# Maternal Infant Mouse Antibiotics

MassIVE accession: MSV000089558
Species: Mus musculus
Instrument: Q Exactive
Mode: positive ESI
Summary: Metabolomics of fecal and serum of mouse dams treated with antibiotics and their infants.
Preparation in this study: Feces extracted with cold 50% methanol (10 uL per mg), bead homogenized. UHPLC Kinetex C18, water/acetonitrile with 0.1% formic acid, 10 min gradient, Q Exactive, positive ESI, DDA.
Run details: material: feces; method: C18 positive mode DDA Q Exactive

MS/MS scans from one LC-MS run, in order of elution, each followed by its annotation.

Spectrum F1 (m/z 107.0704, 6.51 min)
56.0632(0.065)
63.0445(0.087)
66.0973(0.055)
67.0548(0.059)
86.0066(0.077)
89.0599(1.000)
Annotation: Likely formula C4H10O3 ([M+H]+, ion C4H11O3+). (p = 0.98).
Peak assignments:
89.0599: C4H9O2+ (loss of H2O)
63.0445: C2H7O2+ (loss of C2H4O)
Chance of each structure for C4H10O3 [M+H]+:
Diethylene glycol, OCCOCCO 0.49
1,2,4-Butanetriol, OCCC(O)CO 0.13
3-methoxypropane-1,2-diol, COCC(O)CO 0.09
1-Deoxy-threitol, CC(O)C(O)CO 0.05
other 0.24

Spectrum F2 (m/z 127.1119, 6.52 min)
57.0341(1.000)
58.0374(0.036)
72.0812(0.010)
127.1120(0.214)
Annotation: Likely formula C8H14O ([M+H]+, ion C8H15O+). (p = 0.93).
Peak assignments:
127.1120: C8H15O+ precursor
57.0341: C3H5O+ (loss of C5H10)

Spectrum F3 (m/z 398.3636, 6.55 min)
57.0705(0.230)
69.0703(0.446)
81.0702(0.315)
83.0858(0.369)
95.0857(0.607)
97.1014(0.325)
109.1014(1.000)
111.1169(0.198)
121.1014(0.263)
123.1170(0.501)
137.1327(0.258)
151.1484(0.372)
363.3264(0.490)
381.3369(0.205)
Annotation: Likely formula C24H44O3 ([M+NH4]+, ion C24H48NO3+). (p = 0.98).
Peak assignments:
381.3369: C24H45O3+ (loss of NH3)
363.3264: C24H43O2+ (loss of H2O + NH3)
151.1484: C11H19+
137.1327: C10H17+
123.1170: C9H15+
121.1014: C9H13+
111.1169: C8H15+
109.1014: C8H13+
97.1014: C7H13+
95.0857: C7H11+
83.0858: C6H11+
81.0702: C6H9+
69.0703: C5H9+
57.0705: C4H9+

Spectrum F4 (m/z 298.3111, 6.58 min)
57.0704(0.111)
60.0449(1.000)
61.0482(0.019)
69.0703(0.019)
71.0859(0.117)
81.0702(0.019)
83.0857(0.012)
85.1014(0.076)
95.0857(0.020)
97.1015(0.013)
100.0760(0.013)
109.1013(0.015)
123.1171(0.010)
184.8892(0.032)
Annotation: Likely formula C19H39NO ([M+H]+, ion C19H40NO+). (p = 0.97).
Peak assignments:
85.1014: C6H13+
71.0859: C5H11+
60.0449: C2H6NO+
57.0704: C4H9+
Chance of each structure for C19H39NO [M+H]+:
N-heptadecan-2-ylacetamide, CCCCCCCCCCCCCCCC(C)NC(C)=O 0.12
N-heptadecylacetamide, CCCCCCCCCCCCCCCCCNC(C)=O 0.05
other 0.83

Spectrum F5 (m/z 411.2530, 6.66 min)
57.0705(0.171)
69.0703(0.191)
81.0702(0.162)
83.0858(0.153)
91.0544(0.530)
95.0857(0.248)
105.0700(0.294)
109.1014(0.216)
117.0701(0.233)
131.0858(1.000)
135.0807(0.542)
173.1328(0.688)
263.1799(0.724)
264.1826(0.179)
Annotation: Likely formula C26H34O4 ([M+H]+, ion C26H35O4+). (p = 0.95).
Peak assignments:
263.1799: C20H23+
173.1328: C13H17+
135.0807: C9H11O+
131.0858: C10H11+
117.0701: C9H9+
109.1014: C8H13+
105.0700: C8H9+
95.0857: C7H11+
91.0544: C7H7+
83.0858: C6H11+
81.0702: C6H9+
69.0703: C5H9+
57.0705: C4H9+

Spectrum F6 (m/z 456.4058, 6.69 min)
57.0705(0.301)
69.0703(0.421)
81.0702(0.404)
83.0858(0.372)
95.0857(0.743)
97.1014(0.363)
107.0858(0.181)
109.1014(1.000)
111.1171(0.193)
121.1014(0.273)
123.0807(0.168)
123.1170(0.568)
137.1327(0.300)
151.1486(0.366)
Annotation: The ion is C27H54NO4+. (p = 0.99).
Peak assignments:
151.1486: C11H19+
137.1327: C10H17+
123.1170: C9H15+
123.0807: C8H11O+
121.1014: C9H13+
111.1171: C8H15+
109.1014: C8H13+
107.0858: C8H11+
97.1014: C7H13+
95.0857: C7H11+
83.0858: C6H11+
81.0702: C6H9+
69.0703: C5H9+
57.0705: C4H9+

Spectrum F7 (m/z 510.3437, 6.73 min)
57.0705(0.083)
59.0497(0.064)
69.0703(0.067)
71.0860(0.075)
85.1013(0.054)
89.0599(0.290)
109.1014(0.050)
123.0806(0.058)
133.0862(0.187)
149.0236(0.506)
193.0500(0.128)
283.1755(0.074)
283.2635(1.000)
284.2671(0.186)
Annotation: Likely formula C28H44O7 ([M+NH4]+, ion C28H48NO7+). (p = 0.97).
Peak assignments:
283.2635: C18H35O2+
283.1755: C12H27O7+
193.0500: C10H9O4+
149.0236: C8H5O3+
123.0806: C8H11O+
109.1014: C8H13+
85.1013: C6H13+
71.0860: C5H11+
69.0703: C5H9+
59.0497: C3H7O+
57.0705: C4H9+

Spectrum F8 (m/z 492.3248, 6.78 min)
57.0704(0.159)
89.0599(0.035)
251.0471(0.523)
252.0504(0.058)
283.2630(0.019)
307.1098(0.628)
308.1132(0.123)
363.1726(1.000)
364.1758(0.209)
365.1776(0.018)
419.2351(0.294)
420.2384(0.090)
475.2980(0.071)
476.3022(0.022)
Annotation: Likely formula C28H43O4P ([M+NH4]+, ion C28H47NO4P+). (p = 0.95).
Peak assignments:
475.2980: C28H44O4P+ (loss of NH3)
419.2351: C24H36O4P+ (loss of C4H11N)
363.1726: C20H28O4P+
307.1098: C16H20O4P+
251.0471: C12H12O4P+
57.0704: C4H9+
Chance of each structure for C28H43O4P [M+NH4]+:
bis(2,4-ditert-butylphenyl) hydrogen phosphate, CC(C)(C)c1ccc(OP(=O)(O)Oc2ccc(C(C)(C)C)cc2C(C)(C)C)c(C(C)(C)C)c1 0.51
bis(2,6-ditert-butylphenyl) hydrogen phosphate, CC(C)(C)c1cccc(C(C)(C)C)c1OP(=O)(O)Oc1c(C(C)(C)C)cccc1C(C)(C)C 0.04
bis(3,5-ditert-butylphenyl) hydrogen phosphate, CC(C)(C)c1cc(OP(=O)(O)Oc2cc(C(C)(C)C)cc(C(C)(C)C)c2)cc(C(C)(C)C)c1 0.03
other 0.42
